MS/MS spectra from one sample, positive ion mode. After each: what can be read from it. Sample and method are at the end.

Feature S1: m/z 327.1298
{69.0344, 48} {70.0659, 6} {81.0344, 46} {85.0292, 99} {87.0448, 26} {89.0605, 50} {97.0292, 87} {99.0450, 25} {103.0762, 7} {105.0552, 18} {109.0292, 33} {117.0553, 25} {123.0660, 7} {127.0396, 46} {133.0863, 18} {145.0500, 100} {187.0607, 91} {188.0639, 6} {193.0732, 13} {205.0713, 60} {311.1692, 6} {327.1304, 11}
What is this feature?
Ion C12H23O10+, likely [M+H]+ of C12H22O10; structure open. (p = 0.98). Retention 1.6 min.
Peak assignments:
- 327.1304 = C12H23O10+ (precursor)
- 205.0713 = C8H13O6+
- 193.0732 = C7H13O6+
- 145.0500 = C6H9O4+
- 133.0863 = C6H13O3+
- 127.0396 = C6H7O3+
- 123.0660 = C4H11O4+
- 117.0553 = C5H9O3+
- 109.0292 = C6H5O2+
- 105.0552 = C4H9O3+
- 103.0762 = C5H11O2+
- 99.0450 = C5H7O2+
- 97.0292 = C5H5O2+
- 89.0605 = C4H9O2+
- 87.0448 = C4H7O2+
- 85.0292 = C4H5O2+
- 81.0344 = C5H5O+
- 69.0344 = C4H5O+

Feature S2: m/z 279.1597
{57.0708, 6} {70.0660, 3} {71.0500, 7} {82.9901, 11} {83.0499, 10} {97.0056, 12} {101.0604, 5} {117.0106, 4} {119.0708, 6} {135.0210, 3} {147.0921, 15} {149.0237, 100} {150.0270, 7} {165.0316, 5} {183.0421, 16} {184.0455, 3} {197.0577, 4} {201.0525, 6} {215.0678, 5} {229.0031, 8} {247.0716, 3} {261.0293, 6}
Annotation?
Ion C16H23O4+, likely [M+H]+ of C16H22O4; structure open. Class: Benzene and substituted derivatives. (p = 0.90). Retention 1.7 min.
Peak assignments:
- 149.0237 = C8H5O3+
- 119.0708 = C5H11O3+
- 101.0604 = C5H9O2+
- 83.0499 = C5H7O+
- 71.0500 = C4H7O+
- 57.0708 = C4H9+
Possible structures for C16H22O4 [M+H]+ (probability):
- Octyl hydrogen phthalate, CCCCCCCCOC(=O)c1ccccc1C(=O)O (10%)
- Dibutyl phthalate, CCCCOC(=O)c1ccccc1C(=O)OCCCC (6%)
- Diisobutyl phthalate, CC(C)COC(=O)c1ccccc1C(=O)OCC(C)C (5%)
- none of these (79%)

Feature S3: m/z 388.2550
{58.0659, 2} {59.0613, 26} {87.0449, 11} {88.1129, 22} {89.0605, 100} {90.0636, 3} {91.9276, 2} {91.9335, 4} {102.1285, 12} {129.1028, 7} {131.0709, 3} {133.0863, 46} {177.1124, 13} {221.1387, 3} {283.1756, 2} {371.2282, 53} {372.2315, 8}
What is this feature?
The ion is C16H38NO9+. Class: Organooxygen compounds. (p = 0.99). Retention 1.8 min.
Peak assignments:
- 371.2282 = C16H35O9+ (loss of NH3)
- 177.1124 = C8H17O4+
- 133.0863 = C6H13O3+
- 89.0605 = C4H9O2+
- 87.0449 = C4H7O2+

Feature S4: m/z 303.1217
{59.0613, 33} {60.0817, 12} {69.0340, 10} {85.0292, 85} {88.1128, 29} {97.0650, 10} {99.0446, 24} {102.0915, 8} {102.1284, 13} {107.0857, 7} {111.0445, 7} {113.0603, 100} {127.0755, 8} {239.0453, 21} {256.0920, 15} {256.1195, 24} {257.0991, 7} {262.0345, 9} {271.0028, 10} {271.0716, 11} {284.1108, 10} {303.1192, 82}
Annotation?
The ion is C15H20NaO5+. Another ion of the same compound would help confirm this. (p = 0.93). Retention 1.8 min.
Peak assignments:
- 303.1192 = C15H20NaO5+ (precursor)
- 127.0755 = C7H11O2+
- 113.0603 = C6H9O2+
- 111.0445 = C6H7O2+
- 107.0857 = C8H11+
- 99.0446 = C5H7O2+
- 97.0650 = C6H9O+
- 85.0292 = C4H5O2+
- 69.0340 = C4H5O+

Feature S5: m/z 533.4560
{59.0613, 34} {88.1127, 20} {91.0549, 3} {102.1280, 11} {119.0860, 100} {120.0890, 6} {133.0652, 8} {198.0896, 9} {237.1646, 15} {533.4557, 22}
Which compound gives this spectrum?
Ion C32H62NaO4+, likely [M+Na]+ of C32H62O4; structure open. Class: Fatty Acyls. Another ion of the same compound would help confirm this. (p = 0.91). Retention 3.4 min.
Peak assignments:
- 533.4557 = C32H62NaO4+ (precursor)
- 133.0652 = C9H9O+
- 119.0860 = C9H11+

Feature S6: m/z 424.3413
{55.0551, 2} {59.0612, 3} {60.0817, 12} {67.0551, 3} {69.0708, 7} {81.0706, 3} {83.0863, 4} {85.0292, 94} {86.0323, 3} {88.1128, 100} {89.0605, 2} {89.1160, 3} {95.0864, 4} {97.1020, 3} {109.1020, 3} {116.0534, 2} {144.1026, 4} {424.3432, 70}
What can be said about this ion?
[M+H]+ of CAR 18:2, C25H45NO4 (rule-based lipid annotation). The chain is known only by its carbons and double bonds. Retention 3.4 min.
Peak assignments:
- 424.3432 = C25H46NO4+ (precursor)
- 88.1128 = C5H14N+
- 85.0292 = C4H5O2+
- 83.0863 = C6H11+
- 69.0708 = C5H9+
- 60.0817 = C3H10N+

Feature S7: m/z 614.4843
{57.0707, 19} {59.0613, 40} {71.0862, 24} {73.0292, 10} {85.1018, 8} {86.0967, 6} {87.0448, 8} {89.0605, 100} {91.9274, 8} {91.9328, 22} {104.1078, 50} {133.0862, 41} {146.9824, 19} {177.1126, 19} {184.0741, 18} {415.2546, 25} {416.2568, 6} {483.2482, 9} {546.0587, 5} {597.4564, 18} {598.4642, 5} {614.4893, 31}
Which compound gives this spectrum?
The ion is C31H68NO10+. Class: Organooxygen compounds. (p = 0.93). Retention 3.6 min.
Peak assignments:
- 614.4893 = C31H68NO10+ (precursor)
- 597.4564 = C31H65O10+ (loss of NH3)
- 415.2546 = C18H39O10+
- 177.1126 = C8H17O4+
- 133.0862 = C6H13O3+
- 89.0605 = C4H9O2+
- 87.0448 = C4H7O2+
- 85.1018 = C6H13+
- 73.0292 = C3H5O2+
- 71.0862 = C5H11+
- 57.0707 = C4H9+

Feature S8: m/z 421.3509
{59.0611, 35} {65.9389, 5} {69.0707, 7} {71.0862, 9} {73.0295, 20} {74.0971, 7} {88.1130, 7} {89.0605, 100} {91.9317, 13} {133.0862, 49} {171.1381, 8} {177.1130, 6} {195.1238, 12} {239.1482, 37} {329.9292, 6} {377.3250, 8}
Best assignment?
Ion C23H49O6+, likely [M+H]+ of C23H48O6; structure open. Class: Organooxygen compounds. (p = 0.94). Retention 4.5 min.
Peak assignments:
- 377.3250 = C21H45O5+ (loss of C2H4O)
- 239.1482 = C10H23O6+
- 195.1238 = C8H19O5+
- 171.1381 = C10H19O2+
- 73.0295 = C3H5O2+
- 71.0862 = C5H11+
- 69.0707 = C5H9+
Possible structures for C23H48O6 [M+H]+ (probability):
- 2-[2-[2-[2-(2-tridecoxyethoxy)ethoxy]ethoxy]ethoxy]ethanol, CCCCCCCCCCCCCOCCOCCOCCOCCOCCO (16%)
- CCCCCCCCCCCC(C)OCCOCCOCCOCCOCCO (in silico) (8%)
- none of these (76%)

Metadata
Organism: Homo sapiens
Mass spectrometer: Q-Exactive
Preparation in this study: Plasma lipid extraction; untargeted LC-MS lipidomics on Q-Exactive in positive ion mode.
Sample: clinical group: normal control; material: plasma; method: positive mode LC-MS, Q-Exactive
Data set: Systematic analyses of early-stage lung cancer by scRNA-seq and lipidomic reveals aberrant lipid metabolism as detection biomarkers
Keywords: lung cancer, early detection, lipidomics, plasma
